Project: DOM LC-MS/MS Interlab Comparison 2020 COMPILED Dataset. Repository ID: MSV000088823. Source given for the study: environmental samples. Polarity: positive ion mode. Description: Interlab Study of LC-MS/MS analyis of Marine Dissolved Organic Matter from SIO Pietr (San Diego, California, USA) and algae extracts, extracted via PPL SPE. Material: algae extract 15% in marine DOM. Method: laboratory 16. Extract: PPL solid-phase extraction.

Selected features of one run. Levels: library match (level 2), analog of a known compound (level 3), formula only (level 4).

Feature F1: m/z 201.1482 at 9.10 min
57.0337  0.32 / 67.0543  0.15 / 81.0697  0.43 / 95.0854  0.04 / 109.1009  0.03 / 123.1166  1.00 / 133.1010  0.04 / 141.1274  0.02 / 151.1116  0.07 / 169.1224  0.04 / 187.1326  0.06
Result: Likely formula C11H20O3 ([M+H]+, ion C11H21O3+). Estimated probability 0.94.
Annotated peaks: 187.1326 = C10H19O3+ (loss of CH2); 169.1224 = C10H17O2+ (loss of CH4O); 151.1116 = C10H15O+ (loss of CH6O2); 133.1010 = C10H13+ (loss of CH8O3); 123.1166 = C9H15+ (loss of C2H6O3); 81.0697 = C6H9+; 67.0543 = C5H7+; 57.0337 = C3H5O+

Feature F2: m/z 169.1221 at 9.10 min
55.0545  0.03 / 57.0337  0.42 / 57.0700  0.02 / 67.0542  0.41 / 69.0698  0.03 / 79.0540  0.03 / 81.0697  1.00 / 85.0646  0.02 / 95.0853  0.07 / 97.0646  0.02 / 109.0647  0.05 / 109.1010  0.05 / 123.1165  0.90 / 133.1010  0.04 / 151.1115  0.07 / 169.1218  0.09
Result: Composition C10H17O2+; not identified further. May be an in-source fragment. Estimated probability 1.00.
Annotated peaks: 169.1218 = C10H17O2+ (precursor); 151.1115 = C10H15O+ (loss of H2O); 133.1010 = C10H13+ (loss of 2 H2O); 123.1165 = C9H15+ (loss of CH2O2); 109.1010 = C8H13+ (loss of C2H4O2); 109.0647 = C7H9O+ (loss of C3H8O); 95.0853 = C7H11+ (loss of C3H6O2); 81.0697 = C6H9+ (loss of C4H8O2); 67.0542 = C5H7+; 57.0337 = C3H5O+

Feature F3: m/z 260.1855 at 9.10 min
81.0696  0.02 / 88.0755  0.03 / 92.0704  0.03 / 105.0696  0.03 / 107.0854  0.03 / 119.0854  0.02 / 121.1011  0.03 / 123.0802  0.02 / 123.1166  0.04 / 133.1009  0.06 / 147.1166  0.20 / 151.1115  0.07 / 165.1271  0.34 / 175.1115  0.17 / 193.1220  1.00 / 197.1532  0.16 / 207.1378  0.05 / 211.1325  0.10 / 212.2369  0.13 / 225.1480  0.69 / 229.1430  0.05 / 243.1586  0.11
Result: Composition C13H26NO4+; not identified further. Estimated probability 1.00.
Annotated peaks: 243.1586 = C13H23O4+ (loss of NH3); 229.1430 = C12H21O4+ (loss of CH5N); 225.1480 = C13H21O3+ (loss of H2O + NH3); 211.1325 = C12H19O3+ (loss of CH7NO); 207.1378 = C13H19O2+ (loss of 2 H2O + NH3); 197.1532 = C12H21O2+ (loss of CH5NO2); 193.1220 = C12H17O2+ (loss of CH9NO2); 175.1115 = C12H15O+ (loss of CH11NO3); 165.1271 = C11H17O+ (loss of C2H9NO3); 151.1115 = C10H15O+; 147.1166 = C11H15+; 133.1009 = C10H13+; 123.1166 = C9H15+

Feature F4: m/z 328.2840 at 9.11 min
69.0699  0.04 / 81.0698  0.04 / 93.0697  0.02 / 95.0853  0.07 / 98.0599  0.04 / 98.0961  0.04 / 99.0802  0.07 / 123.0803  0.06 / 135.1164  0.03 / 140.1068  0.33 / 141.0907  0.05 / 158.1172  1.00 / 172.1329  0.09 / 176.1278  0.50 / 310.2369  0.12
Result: Likely formula C19H37NO3 ([M+H]+, ion C19H38NO3+). Estimated probability 0.83.
Annotated peaks: 176.1278 = C8H18NO3+; 172.1329 = C9H18NO2+; 158.1172 = C8H16NO2+; 141.0907 = C8H13O2+; 140.1068 = C8H14NO+; 123.0803 = C8H11O+; 99.0802 = C6H11O+; 95.0853 = C7H11+; 81.0698 = C6H9+; 69.0699 = C5H9+

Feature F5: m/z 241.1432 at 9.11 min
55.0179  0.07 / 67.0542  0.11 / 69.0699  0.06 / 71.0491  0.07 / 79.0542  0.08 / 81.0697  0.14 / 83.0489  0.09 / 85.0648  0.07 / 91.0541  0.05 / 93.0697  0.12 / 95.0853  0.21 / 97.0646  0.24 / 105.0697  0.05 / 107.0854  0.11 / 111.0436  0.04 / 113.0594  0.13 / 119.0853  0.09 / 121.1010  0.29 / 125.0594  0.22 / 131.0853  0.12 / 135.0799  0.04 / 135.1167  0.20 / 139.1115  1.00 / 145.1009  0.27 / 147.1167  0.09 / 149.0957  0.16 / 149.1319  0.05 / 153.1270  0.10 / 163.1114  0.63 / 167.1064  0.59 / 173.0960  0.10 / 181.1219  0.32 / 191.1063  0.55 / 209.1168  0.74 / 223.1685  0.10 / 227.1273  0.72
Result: Composition C13H21O4+; not identified further. Estimated probability 1.00.
Annotated peaks: 227.1273 = C12H19O4+ (loss of CH2); 209.1168 = C12H17O3+ (loss of CH4O); 191.1063 = C12H15O2+ (loss of CH6O2); 181.1219 = C11H17O2+ (loss of C2H4O2); 173.0960 = C12H13O+ (loss of CH8O3); 167.1064 = C10H15O2+ (loss of C3H6O2); 163.1114 = C11H15O+ (loss of C2H6O3); 153.1270 = C10H17O+ (loss of C3H4O3); 149.1319 = C11H17+ (loss of C2H4O4); 149.0957 = C10H13O+ (loss of C3H8O3); 147.1167 = C11H15+ (loss of C2H6O4); 145.1009 = C11H13+ (loss of C2H8O4); 139.1115 = C9H15O+; 135.1167 = C10H15+; 135.0799 = C9H11O+; 131.0853 = C10H11+; 125.0594 = C7H9O2+; 121.1010 = C9H13+; 119.0853 = C9H11+; 113.0594 = C6H9O2+; 111.0436 = C6H7O2+; 107.0854 = C8H11+; 105.0697 = C8H9+; 97.0646 = C6H9O+; 95.0853 = C7H11+; 93.0697 = C7H9+; 91.0541 = C7H7+; 85.0648 = C5H9O+; 83.0489 = C5H7O+; 81.0697 = C6H9+; 79.0542 = C6H7+; 71.0491 = C4H7O+; 69.0699 = C5H9+; 67.0542 = C5H7+; 55.0179 = C3H3O+

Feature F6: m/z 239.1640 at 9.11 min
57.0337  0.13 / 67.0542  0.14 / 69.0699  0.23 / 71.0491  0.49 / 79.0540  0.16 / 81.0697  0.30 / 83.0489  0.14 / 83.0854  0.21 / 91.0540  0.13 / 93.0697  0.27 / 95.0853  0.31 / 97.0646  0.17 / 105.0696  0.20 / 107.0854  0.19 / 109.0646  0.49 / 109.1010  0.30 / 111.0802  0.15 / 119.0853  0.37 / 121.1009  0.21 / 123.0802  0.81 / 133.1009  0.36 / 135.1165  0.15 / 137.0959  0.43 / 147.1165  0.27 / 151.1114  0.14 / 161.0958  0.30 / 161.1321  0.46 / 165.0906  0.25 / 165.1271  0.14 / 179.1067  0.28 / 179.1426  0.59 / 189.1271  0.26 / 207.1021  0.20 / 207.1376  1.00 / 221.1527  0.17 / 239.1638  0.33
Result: Composition C14H23O3+; not identified further. Estimated probability 1.00.
Annotated peaks: 239.1638 = C14H23O3+ (precursor); 221.1527 = C14H21O2+ (loss of H2O); 207.1376 = C13H19O2+ (loss of CH4O); 189.1271 = C13H17O+ (loss of CH6O2); 179.1426 = C12H19O+ (loss of C2H4O2); 179.1067 = C11H15O2+ (loss of C3H8O); 165.1271 = C11H17O+ (loss of C3H6O2); 165.0906 = C10H13O2+ (loss of C4H10O); 161.1321 = C12H17+ (loss of C2H6O3); 161.0958 = C11H13O+ (loss of C3H10O2); 151.1114 = C10H15O+ (loss of C4H8O2); 147.1165 = C11H15+ (loss of C3H8O3); 137.0959 = C9H13O+; 135.1165 = C10H15+; 133.1009 = C10H13+; 123.0802 = C8H11O+; 121.1009 = C9H13+; 119.0853 = C9H11+; 111.0802 = C7H11O+; 109.1010 = C8H13+; 109.0646 = C7H9O+; 107.0854 = C8H11+; 105.0696 = C8H9+; 97.0646 = C6H9O+; 95.0853 = C7H11+; 93.0697 = C7H9+; 91.0540 = C7H7+; 83.0854 = C6H11+; 83.0489 = C5H7O+; 81.0697 = C6H9+; 79.0540 = C6H7+; 71.0491 = C4H7O+; 69.0699 = C5H9+; 67.0542 = C5H7+; 57.0337 = C3H5O+

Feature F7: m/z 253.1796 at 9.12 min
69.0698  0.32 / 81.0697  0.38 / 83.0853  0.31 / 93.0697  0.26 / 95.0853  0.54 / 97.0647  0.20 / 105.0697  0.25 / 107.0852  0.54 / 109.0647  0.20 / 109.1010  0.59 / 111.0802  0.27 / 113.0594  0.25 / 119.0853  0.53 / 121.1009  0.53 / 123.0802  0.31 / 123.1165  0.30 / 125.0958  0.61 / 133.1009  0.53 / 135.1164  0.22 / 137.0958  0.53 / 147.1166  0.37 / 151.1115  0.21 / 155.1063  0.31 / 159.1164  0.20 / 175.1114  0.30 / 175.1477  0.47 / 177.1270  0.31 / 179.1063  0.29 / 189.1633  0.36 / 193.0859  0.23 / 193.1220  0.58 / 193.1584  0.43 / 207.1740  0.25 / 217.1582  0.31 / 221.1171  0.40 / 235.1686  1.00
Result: Composition C15H25O3+; not identified further. Estimated probability 1.00.
Annotated peaks: 235.1686 = C15H23O2+ (loss of H2O); 217.1582 = C15H21O+ (loss of 2 H2O); 207.1740 = C14H23O+ (loss of CH2O2); 193.1584 = C13H21O+ (loss of C2H4O2); 193.1220 = C12H17O2+ (loss of C3H8O); 189.1633 = C14H21+ (loss of CH2O2 + H2O); 179.1063 = C11H15O2+ (loss of C4H10O); 177.1270 = C12H17O+ (loss of C3H8O2); 175.1477 = C13H19+ (loss of C2H6O3); 175.1114 = C12H15O+ (loss of C3H10O2); 159.1164 = C12H15+ (loss of C3H10O3); 155.1063 = C9H15O2+ (loss of C6H10O); 151.1115 = C10H15O+; 147.1166 = C11H15+; 137.0958 = C9H13O+; 135.1164 = C10H15+; 133.1009 = C10H13+; 125.0958 = C8H13O+; 123.1165 = C9H15+; 123.0802 = C8H11O+; 121.1009 = C9H13+; 119.0853 = C9H11+; 113.0594 = C6H9O2+; 111.0802 = C7H11O+; 109.1010 = C8H13+; 109.0647 = C7H9O+; 107.0852 = C8H11+; 105.0697 = C8H9+; 97.0647 = C6H9O+; 95.0853 = C7H11+; 93.0697 = C7H9+; 83.0853 = C6H11+; 81.0697 = C6H9+; 69.0698 = C5H9+

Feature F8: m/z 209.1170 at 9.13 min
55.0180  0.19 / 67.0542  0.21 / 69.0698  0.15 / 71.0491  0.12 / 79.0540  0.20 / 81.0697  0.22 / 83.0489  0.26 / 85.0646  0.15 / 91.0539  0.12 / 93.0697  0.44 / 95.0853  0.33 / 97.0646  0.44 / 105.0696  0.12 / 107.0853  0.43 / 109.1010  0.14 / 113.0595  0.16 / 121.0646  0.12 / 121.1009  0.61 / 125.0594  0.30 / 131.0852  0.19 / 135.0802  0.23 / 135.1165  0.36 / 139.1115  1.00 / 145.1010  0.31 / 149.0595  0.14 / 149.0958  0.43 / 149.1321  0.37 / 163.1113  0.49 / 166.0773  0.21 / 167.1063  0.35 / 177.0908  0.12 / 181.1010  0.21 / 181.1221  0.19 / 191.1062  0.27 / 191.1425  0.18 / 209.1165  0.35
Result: Composition C12H17O3+; not identified further. Estimated probability 1.00.
Annotated peaks: 209.1165 = C12H17O3+ (precursor); 191.1062 = C12H15O2+ (loss of H2O); 181.1221 = C11H17O2+ (loss of CO); 177.0908 = C11H13O2+ (loss of CH4O); 167.1063 = C10H15O2+ (loss of C2H2O); 163.1113 = C11H15O+ (loss of CH2O2); 149.0958 = C10H13O+ (loss of C2H4O2); 149.0595 = C9H9O2+ (loss of C3H8O); 145.1010 = C11H13+ (loss of CH2O2 + H2O); 139.1115 = C9H15O+ (loss of C3H2O2); 135.1165 = C10H15+ (loss of C2H2O3); 135.0802 = C9H11O+ (loss of C3H6O2); 131.0852 = C10H11+ (loss of C2H6O3); 125.0594 = C7H9O2+ (loss of C5H8O); 121.1009 = C9H13+ (loss of C3H4O3); 121.0646 = C8H9O+ (loss of C4H8O2); 113.0595 = C6H9O2+ (loss of C6H8O); 109.1010 = C8H13+; 107.0853 = C8H11+; 105.0696 = C8H9+; 97.0646 = C6H9O+; 95.0853 = C7H11+; 93.0697 = C7H9+; 91.0539 = C7H7+; 85.0646 = C5H9O+; 83.0489 = C5H7O+; 81.0697 = C6H9+; 79.0540 = C6H7+; 71.0491 = C4H7O+; 69.0698 = C5H9+; 67.0542 = C5H7+; 55.0180 = C3H3O+

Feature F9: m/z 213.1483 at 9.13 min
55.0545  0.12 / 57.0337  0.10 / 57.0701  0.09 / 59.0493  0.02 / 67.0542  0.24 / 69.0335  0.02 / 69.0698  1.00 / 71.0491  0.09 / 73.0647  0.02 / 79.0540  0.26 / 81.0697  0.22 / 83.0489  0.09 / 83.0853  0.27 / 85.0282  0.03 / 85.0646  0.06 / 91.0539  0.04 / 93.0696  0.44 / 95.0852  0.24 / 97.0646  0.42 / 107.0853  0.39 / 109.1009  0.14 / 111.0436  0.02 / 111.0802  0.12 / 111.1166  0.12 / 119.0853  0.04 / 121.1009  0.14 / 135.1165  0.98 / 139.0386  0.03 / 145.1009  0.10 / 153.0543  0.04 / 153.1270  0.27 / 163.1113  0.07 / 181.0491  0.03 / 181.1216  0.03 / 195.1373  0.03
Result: Composition C12H21O3+; not identified further. Estimated probability 1.00.
Annotated peaks: 163.1113 = C11H15O+ (loss of CH6O2); 153.1270 = C10H17O+ (loss of C2H4O2); 145.1009 = C11H13+ (loss of CH8O3); 135.1165 = C10H15+ (loss of C2H6O3); 121.1009 = C9H13+ (loss of C3H8O3); 119.0853 = C9H11+ (loss of C3H10O3); 111.1166 = C8H15+; 111.0802 = C7H11O+; 109.1009 = C8H13+; 107.0853 = C8H11+; 97.0646 = C6H9O+; 95.0852 = C7H11+; 93.0696 = C7H9+; 85.0646 = C5H9O+; 83.0853 = C6H11+; 83.0489 = C5H7O+; 81.0697 = C6H9+; 79.0540 = C6H7+; 71.0491 = C4H7O+; 69.0698 = C5H9+; 67.0542 = C5H7+; 57.0701 = C4H9+; 57.0337 = C3H5O+; 55.0545 = C4H7+

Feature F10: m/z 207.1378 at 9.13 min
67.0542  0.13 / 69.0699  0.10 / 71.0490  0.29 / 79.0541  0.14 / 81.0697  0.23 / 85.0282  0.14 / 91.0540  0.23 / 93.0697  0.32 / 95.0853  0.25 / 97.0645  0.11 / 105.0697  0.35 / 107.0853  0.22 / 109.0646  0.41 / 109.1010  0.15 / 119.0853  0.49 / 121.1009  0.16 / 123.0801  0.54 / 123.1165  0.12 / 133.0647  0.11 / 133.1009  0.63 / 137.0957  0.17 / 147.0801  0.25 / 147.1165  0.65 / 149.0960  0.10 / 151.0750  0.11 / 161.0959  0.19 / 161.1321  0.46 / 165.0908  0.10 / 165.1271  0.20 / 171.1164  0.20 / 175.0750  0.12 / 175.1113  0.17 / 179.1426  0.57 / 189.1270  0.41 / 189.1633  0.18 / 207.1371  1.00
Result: Composition C13H19O2+; not identified further. Estimated probability 1.00.
Annotated peaks: 207.1371 = C13H19O2+ (precursor); 189.1270 = C13H17O+ (loss of H2O); 179.1426 = C12H19O+ (loss of CO); 175.1113 = C12H15O+ (loss of CH4O); 171.1164 = C13H15+ (loss of 2 H2O); 165.1271 = C11H17O+ (loss of C2H2O); 165.0908 = C10H13O2+ (loss of C3H6); 161.1321 = C12H17+ (loss of CH2O2); 161.0959 = C11H13O+ (loss of C2H6O); 151.0750 = C9H11O2+ (loss of C4H8); 149.0960 = C10H13O+ (loss of C3H6O); 147.1165 = C11H15+ (loss of C2H4O2); 147.0801 = C10H11O+ (loss of C3H8O); 137.0957 = C9H13O+ (loss of C4H6O); 133.1009 = C10H13+ (loss of C3H6O2); 133.0647 = C9H9O+ (loss of C4H10O); 123.1165 = C9H15+ (loss of C4H4O2); 123.0801 = C8H11O+ (loss of C5H8O); 121.1009 = C9H13+ (loss of C4H6O2); 119.0853 = C9H11+ (loss of C4H8O2); 109.1010 = C8H13+ (loss of C5H6O2); 109.0646 = C7H9O+ (loss of C6H10O); 107.0853 = C8H11+; 105.0697 = C8H9+; 97.0645 = C6H9O+; 95.0853 = C7H11+; 93.0697 = C7H9+; 91.0540 = C7H7+; 85.0282 = C4H5O2+; 81.0697 = C6H9+; 79.0541 = C6H7+; 71.0490 = C4H7O+; 69.0699 = C5H9+; 67.0542 = C5H7+

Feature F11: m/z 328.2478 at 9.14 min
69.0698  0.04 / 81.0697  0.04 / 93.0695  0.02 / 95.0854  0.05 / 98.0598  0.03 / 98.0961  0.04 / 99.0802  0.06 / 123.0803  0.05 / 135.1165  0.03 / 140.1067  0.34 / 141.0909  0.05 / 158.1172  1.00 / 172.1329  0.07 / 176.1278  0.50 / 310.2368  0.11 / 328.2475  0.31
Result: C18H33NO4, [M+H]+: CC(C)CC1NC(=O)CCCCCCCC(C)OC(=O)CC1O or an isomer (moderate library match).
Annotated peaks: 328.2475 = C18H34NO4+ (precursor); 310.2368 = C18H32NO3+ (loss of H2O); 176.1278 = C8H18NO3+; 158.1172 = C8H16NO2+; 140.1067 = C8H14NO+; 135.1165 = C10H15+; 123.0803 = C8H11O+

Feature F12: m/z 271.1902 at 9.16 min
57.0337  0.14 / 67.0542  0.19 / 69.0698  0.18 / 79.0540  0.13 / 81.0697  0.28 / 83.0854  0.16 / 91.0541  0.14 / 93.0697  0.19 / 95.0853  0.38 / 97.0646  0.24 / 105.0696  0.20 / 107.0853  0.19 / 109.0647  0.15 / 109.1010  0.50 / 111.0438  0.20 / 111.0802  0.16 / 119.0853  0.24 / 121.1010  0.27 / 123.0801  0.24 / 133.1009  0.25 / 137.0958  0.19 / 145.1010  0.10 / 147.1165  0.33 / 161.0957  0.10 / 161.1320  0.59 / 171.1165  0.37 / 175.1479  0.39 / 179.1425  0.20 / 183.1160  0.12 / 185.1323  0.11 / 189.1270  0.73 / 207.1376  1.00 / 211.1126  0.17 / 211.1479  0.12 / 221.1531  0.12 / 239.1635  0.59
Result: Likely formula C15H26O4 ([M+H]+, ion C15H27O4+). Estimated probability 0.92.
Annotated peaks: 239.1635 = C14H23O3+ (loss of CH4O); 221.1531 = C14H21O2+ (loss of CH6O2); 207.1376 = C13H19O2+ (loss of C2H8O2); 189.1270 = C13H17O+ (loss of C2H10O3); 185.1323 = C14H17+ (loss of CH10O4); 183.1160 = C14H15+ (loss of CH12O4); 179.1425 = C12H19O+ (loss of C3H8O3); 175.1479 = C13H19+ (loss of C2H8O4); 171.1165 = C13H15+; 161.1320 = C12H17+; 147.1165 = C11H15+; 145.1010 = C11H13+; 137.0958 = C9H13O+; 133.1009 = C10H13+; 123.0801 = C8H11O+; 121.1010 = C9H13+; 119.0853 = C9H11+; 111.0802 = C7H11O+; 111.0438 = C6H7O2+; 109.1010 = C8H13+; 109.0647 = C7H9O+; 107.0853 = C8H11+; 105.0696 = C8H9+; 97.0646 = C6H9O+; 95.0853 = C7H11+; 93.0697 = C7H9+; 91.0541 = C7H7+; 83.0854 = C6H11+; 81.0697 = C6H9+; 79.0540 = C6H7+; 69.0698 = C5H9+; 67.0542 = C5H7+; 57.0337 = C3H5O+
